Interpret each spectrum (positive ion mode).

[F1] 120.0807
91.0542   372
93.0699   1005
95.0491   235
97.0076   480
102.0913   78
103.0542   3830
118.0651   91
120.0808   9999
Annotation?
The ion is C8H10N+. (p = 1.00). tR 3.6 min.
Assigned peaks: 120.0808 precursor; 103.0542 C8H7+ (loss of NH3); 93.0699 C7H9+ (loss of HCN); 91.0542 C7H7+ (loss of CH3N)

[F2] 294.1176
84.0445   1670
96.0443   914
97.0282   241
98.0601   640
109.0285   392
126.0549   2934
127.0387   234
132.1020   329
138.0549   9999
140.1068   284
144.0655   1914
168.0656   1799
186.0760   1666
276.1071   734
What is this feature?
Neutral formula C11H19NO8 ([M+H]+); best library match N-Acetylmuramic Acid, SMILES CC(=O)NC1C(O)OC(CO)C(O)C1OC(C)C(=O)O. tR 3.7 min.
Assigned peaks: 276.1071 C11H18NO7+ (loss of H2O); 186.0760 C8H12NO4+; 168.0656 C8H10NO3+; 144.0655 C6H10NO3+; 138.0549 C7H8NO2+; 127.0387 C6H7O3+; 126.0549 C6H8NO2+; 109.0285 C6H5O2+; 98.0601 C5H8NO+; 97.0282 C5H5O2+; 96.0443 C5H6NO+; 84.0445 C4H6NO+

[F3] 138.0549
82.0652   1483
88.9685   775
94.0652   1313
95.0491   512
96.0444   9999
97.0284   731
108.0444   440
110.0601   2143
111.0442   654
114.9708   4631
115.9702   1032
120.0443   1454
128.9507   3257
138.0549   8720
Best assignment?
The ion is C7H8NO2+. May be an in-source fragment. (p = 0.99). tR 3.8 min.
Assigned peaks: 138.0549 precursor; 120.0443 C7H6NO+ (loss of H2O); 111.0442 C6H7O2+ (loss of HCN); 110.0601 C6H8NO+ (loss of CO); 108.0444 C6H6NO+ (loss of CH2O); 97.0284 C5H5O2+ (loss of C2H3N); 96.0444 C5H6NO+ (loss of C2H2O); 95.0491 C6H7O+ (loss of HNCO); 94.0652 C6H8N+ (loss of CO2); 82.0652 C5H8N+ (loss of C2O2)

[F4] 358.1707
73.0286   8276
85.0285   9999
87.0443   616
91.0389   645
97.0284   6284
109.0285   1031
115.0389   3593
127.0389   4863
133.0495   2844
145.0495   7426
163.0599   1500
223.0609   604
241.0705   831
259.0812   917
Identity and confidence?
Ion C13H28NO10+, likely [M+NH4]+ of C13H24O10; structure open. (p = 1.00). tR 3.8 min.
Possible structures for C13H24O10 [M+NH4]+ (probability): Gaultherioside, CCOC1OC(COC2OCC(O)C(O)C2O)C(O)C(O)C1O (0.56); CCOC1OCC(O)C(O)C1OC1OC(CO)C(O)C(O)C1O (0.04); something else (0.40)
Assigned peaks: 259.0812 C11H15O7+ (loss of C2H13NO3); 241.0705 C11H13O6+; 163.0599 C6H11O5+; 145.0495 C6H9O4+; 133.0495 C5H9O4+; 127.0389 C6H7O3+; 115.0389 C5H7O3+; 109.0285 C6H5O2+; 97.0284 C5H5O2+; 91.0389 C3H7O3+; 87.0443 C4H7O2+; 85.0285 C4H5O2+; 73.0286 C3H5O2+

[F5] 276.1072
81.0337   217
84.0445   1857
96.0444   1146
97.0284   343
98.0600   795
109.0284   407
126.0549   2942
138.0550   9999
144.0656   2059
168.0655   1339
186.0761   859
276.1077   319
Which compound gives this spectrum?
The ion is C11H18NO7+. (p = 1.00). tR 3.8 min.
Assigned peaks: 276.1077 precursor; 186.0761 C8H12NO4+ (loss of C3H6O3); 168.0655 C8H10NO3+; 144.0656 C6H10NO3+; 138.0550 C7H8NO2+; 126.0549 C6H8NO2+; 109.0284 C6H5O2+; 98.0600 C5H8NO+; 96.0444 C5H6NO+; 84.0445 C4H6NO+

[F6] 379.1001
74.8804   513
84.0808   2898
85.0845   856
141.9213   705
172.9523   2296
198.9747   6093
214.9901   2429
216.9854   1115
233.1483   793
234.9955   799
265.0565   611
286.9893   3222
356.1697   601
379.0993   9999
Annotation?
Unassigned. tR 4.0 min.

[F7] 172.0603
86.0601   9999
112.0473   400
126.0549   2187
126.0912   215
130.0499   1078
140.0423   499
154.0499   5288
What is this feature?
The ion is C7H10NO4+. (p = 0.99). tR 4.0 min.
Possible structures for C7H9NO4 [M+H]+ (probability): 3-oxo-3-(2-oxopyrrolidin-1-yl)propanoic acid, O=C(O)CC(=O)N1CCCC1=O (0.18); something else (0.82)
Assigned peaks: 154.0499 C7H8NO3+ (loss of H2O); 130.0499 C5H8NO3+ (loss of C2H2O); 126.0549 C6H8NO2+ (loss of CH2O2); 86.0601 C4H8NO+ (loss of C3H2O3)

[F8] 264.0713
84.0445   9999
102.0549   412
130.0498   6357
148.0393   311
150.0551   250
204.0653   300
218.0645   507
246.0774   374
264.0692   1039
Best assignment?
Ion C9H14NO8+, likely [M+H]+ of C9H13NO8; structure open. Likely class: Carboxylic acids and derivatives. (p = 1.00). tR 4.0 min.
Assigned peaks: 264.0692 precursor; 130.0498 C5H8NO3+; 102.0549 C4H8NO2+; 84.0445 C4H6NO+

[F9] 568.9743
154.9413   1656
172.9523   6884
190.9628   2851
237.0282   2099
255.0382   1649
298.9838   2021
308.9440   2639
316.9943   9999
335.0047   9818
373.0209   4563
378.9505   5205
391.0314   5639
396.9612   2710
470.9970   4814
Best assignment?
Unassigned. tR 4.1 min.

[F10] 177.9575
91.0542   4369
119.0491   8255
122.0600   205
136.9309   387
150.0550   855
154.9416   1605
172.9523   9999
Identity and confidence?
No annotation. tR 4.1 min.

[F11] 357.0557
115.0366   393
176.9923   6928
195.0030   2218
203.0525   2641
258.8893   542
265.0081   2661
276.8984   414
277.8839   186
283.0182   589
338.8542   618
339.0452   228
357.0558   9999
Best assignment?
Ion C9H19NaO11P+, likely [M+Na]+ of C9H19O11P; structure open. (p = 0.99). tR 4.2 min.
Possible structures for C9H19O11P [M+Na]+ (probability): Glycerylphosphoinositol, O=P(O)(OCC(O)CO)OC1C(O)C(O)C(O)C(O)C1O (0.40); O=P(O)(OC(CO)CO)OC1C(O)C(O)C(O)C(O)C1O (in silico) (0.05); O=P(O)(OCC(O)CO)OC1OC(CO)C(O)C(O)C1O (0.04); something else (0.51)
Assigned peaks: 357.0558 precursor; 283.0182 C6H13NaO9P+ (loss of C3H6O2); 265.0081 C6H11NaO8P+ (loss of C3H8O3); 203.0525 C6H12NaO6+; 195.0030 C3H9NaO6P+; 176.9923 C3H7NaO5P+; 115.0366 C3H8NaO3+

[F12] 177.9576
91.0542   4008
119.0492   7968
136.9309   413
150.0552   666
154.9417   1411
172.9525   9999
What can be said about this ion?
Not annotated. tR 4.3 min.

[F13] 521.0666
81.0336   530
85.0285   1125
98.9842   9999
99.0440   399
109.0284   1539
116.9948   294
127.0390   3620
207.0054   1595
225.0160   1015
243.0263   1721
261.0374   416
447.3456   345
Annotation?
The ion is C12H27O18P2+. Likely class: Organooxygen compounds. (p = 0.99). tR 4.3 min.
Possible structures for C6H13O9P [2M+H]+ (probability): Glucose 6-phosphate, O=P(O)(O)OCC1OC(O)C(O)C(O)C1O (0.38); something else (0.62)
Assigned peaks: 261.0374 C6H14O9P+; 243.0263 C6H12O8P+; 225.0160 C6H10O7P+; 207.0054 C6H8O6P+; 127.0390 C6H7O3+; 109.0284 C6H5O2+; 98.9842 H4O4P+; 85.0285 C4H5O2+; 81.0336 C5H5O+

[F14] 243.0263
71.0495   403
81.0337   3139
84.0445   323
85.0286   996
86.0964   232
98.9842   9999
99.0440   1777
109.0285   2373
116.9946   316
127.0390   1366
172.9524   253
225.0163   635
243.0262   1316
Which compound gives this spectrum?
Level 3: related to the [M+H-H2O]+ ion of 6-phosphogluconic acid, O=C(O)C(O)C(O)C(O)C(O)COP(=O)(O)O, with -O (-15.9949 Da). Ion formula C6H12O8P+. The scaffold is a hypothesis. Possibly an in-source product of F13. tR 4.4 min.
Assigned peaks: 243.0262 precursor; 109.0285 C6H5O2+; 99.0440 C5H7O2+; 98.9842 H4O4P+; 85.0286 C4H5O2+; 81.0337 C5H5O+; 71.0495 C4H7O+

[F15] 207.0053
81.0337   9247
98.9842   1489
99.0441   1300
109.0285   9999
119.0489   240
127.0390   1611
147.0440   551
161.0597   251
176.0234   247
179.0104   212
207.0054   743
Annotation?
The ion is C6H8O6P+. (p = 1.00). tR 4.4 min.
Assigned peaks: 207.0054 precursor; 127.0390 C6H7O3+ (loss of HPO3); 109.0285 C6H5O2+ (loss of H3PO4); 99.0441 C5H7O2+; 98.9842 H4O4P+; 81.0337 C5H5O+

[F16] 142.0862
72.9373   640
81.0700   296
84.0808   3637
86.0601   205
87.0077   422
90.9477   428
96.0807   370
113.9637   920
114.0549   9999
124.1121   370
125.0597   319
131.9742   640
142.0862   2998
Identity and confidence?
The ion is C7H12NO2+. (p = 0.97). tR 4.5 min.
Assigned peaks: 142.0862 precursor; 114.0549 C5H8NO2+ (loss of C2H4); 84.0808 C5H10N+ (loss of C2H2O2)

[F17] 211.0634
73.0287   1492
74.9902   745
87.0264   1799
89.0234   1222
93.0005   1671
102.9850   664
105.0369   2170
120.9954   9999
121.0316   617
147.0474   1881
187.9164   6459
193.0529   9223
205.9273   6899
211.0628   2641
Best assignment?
Ion C7H15O5S+, likely [M+H]+ of C7H14O5S; structure open. (p = 0.90). tR 4.5 min.
Assigned peaks: 211.0628 precursor; 193.0529 C7H13O4S+ (loss of H2O); 147.0474 C6H11O2S+ (loss of CH2O2 + H2O); 121.0316 C4H9O2S+ (loss of C3H6O3); 120.9954 C3H5O3S+ (loss of C4H10O2); 105.0369 C4H9OS+; 102.9850 C3H3O2S+; 93.0005 C2H5O2S+; 89.0234 C3H5O3+; 87.0264 C4H7S+; 74.9902 C2H3OS+; 73.0287 C3H5O2+

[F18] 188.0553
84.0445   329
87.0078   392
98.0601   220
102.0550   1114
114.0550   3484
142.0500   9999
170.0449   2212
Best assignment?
The ion is C7H10NO5+. (p = 0.99). tR 4.5 min.
Possible structures for C7H9NO5 [M+H]+ (probability): Macpca, O=C(O)CC(=O)NC1(C(=O)O)CC1 (0.22); something else (0.78)
Assigned peaks: 170.0449 C7H8NO4+ (loss of H2O); 142.0500 C6H8NO3+ (loss of CH2O2); 114.0550 C5H8NO2+ (loss of C2H2O3); 102.0550 C4H8NO2+ (loss of C3H2O3)

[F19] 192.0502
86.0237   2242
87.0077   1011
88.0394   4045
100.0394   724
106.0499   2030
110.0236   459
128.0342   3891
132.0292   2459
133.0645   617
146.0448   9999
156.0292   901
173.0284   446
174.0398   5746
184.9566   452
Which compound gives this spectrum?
Ion C6H10NO6+, likely [M+H]+ of C6H9NO6; structure open. (p = 0.98). tR 4.6 min.
Possible structures for C6H9NO6 [M+H]+ (probability): 2-amino-3-(2-carboxyacetyl)oxypropanoic acid, NC(COC(=O)CC(=O)O)C(=O)O (0.23); O=C(O)CC(=O)NC(CO)C(=O)O (in silico) (0.09); something else (0.68)
Assigned peaks: 174.0398 C6H8NO5+ (loss of H2O); 156.0292 C6H6NO4+ (loss of 2 H2O); 146.0448 C5H8NO4+ (loss of CH2O2); 132.0292 C4H6NO4+ (loss of C2H4O2); 128.0342 C5H6NO3+ (loss of CH2O2 + H2O); 110.0236 C5H4NO2+ (loss of CH6O4); 106.0499 C3H8NO3+ (loss of C3H2O3); 100.0394 C4H6NO2+ (loss of C2H4O4); 88.0394 C3H6NO2+; 87.0077 C3H3O3+; 86.0237 C3H4NO2+

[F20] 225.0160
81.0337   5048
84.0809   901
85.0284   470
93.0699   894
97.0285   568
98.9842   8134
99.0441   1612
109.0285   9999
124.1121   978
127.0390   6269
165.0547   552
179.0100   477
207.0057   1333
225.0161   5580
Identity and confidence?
The ion is C6H10O7P+. (p = 0.96). tR 4.7 min.
Possible structures (probability): O=P1(O)OCC2OC(O)C(O)C(O)C2O1 as [M+H-H2O]+ (0.06); O=C1C=CC(C(O)COP(=O)(O)O)O1 as [M+H]+ (0.04); O=C1COP(=O)(O)OCC(O)C(O)C1O as [M+H-H2O]+ (0.04); something else (0.86)
Assigned peaks: 225.0161 precursor; 207.0057 C6H8O6P+ (loss of H2O); 179.0100 C5H8O5P+ (loss of CH2O2); 127.0390 C6H7O3+ (loss of H3PO4); 109.0285 C6H5O2+; 99.0441 C5H7O2+; 98.9842 H4O4P+; 97.0285 C5H5O2+; 85.0284 C4H5O2+; 81.0337 C5H5O+

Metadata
Sample origin: Solanum lycopersicum
Mass spectrometer: Q Exactive
This injection: method: Scherzo column, positive ESI, Q Exactive; material: Roots; extract: methanol-water (1:1)
Title: Tomato Endophyte Positive Mode
